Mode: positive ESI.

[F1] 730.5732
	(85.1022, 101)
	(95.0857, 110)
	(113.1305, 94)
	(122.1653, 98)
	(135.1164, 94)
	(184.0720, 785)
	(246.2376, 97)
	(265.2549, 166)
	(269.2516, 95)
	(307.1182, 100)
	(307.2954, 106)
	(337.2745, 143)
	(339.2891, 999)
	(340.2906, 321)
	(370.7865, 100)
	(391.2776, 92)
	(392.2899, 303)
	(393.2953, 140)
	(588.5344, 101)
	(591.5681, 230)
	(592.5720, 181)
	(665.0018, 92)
Ion formula C41H81NO7P+; adduct and structure open. RT 156 s.
Annotated peaks: 591.5681 C39H75O3+; 588.5344 C38H70NO3+; 392.2899 C20H43NO4P+; 339.2891 C21H39O3+; 337.2745 C21H37O3+; 135.1164 C10H15+; 95.0857 C7H11+; 85.1022 C6H13+

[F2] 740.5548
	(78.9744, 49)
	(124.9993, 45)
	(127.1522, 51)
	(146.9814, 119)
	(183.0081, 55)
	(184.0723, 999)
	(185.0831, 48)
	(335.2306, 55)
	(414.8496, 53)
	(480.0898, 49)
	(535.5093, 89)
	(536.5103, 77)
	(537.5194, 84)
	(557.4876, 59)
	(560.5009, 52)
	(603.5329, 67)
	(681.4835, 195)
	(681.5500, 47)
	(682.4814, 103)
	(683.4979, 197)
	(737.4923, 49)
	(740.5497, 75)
Ion formula C40H80NNaO7P+; adduct and structure open. RT 140 s.
Annotated peaks: 740.5497 C40H80NNaO7P+ precursor; 683.4979 C37H73NaO7P+ (loss of C3H7N); 682.4814 C36H70NNaO7P+ (loss of C4H10); 681.4835 C37H71NaO7P+ (loss of C3H9N); 146.9814 C2H5NaO4P+

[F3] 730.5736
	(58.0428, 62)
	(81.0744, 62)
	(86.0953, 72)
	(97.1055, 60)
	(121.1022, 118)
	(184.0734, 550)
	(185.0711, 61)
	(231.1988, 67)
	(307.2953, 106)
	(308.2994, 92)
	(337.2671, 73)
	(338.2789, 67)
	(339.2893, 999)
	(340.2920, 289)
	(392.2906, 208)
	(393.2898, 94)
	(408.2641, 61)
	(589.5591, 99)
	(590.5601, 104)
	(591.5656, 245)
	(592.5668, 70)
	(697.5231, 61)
Ion formula C41H81NO7P+; adduct and structure open. RT 123 s.
Annotated peaks: 590.5601 C35H77NO3P+; 589.5591 C39H73O3+; 392.2906 C20H43NO4P+; 339.2893 C21H39O3+; 121.1022 C9H13+; 86.0953 C5H12N+

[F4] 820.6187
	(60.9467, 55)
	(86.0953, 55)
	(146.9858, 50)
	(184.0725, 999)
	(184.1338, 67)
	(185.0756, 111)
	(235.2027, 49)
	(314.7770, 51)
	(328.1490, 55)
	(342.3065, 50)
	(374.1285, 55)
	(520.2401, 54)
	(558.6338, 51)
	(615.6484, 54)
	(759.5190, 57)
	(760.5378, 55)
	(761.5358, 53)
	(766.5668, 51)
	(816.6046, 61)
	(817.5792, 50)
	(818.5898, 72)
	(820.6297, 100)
Likely formula C48H86NO7P ([M+H]+, ion C48H87NO7P+). RT 101 s.
Annotated peaks: 820.6297 C48H87NO7P+ precursor; 184.1338 C10H18NO2+; 86.0953 C5H12N+

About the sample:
Instrument: maXis
Study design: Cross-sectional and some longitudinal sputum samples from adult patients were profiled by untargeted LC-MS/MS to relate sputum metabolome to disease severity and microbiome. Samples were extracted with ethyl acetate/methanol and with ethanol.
Run type: blank
Method: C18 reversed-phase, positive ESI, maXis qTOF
Dataset: Cross Sectional CF Sputum Samples
Keywords: cystic fibrosis, sputum
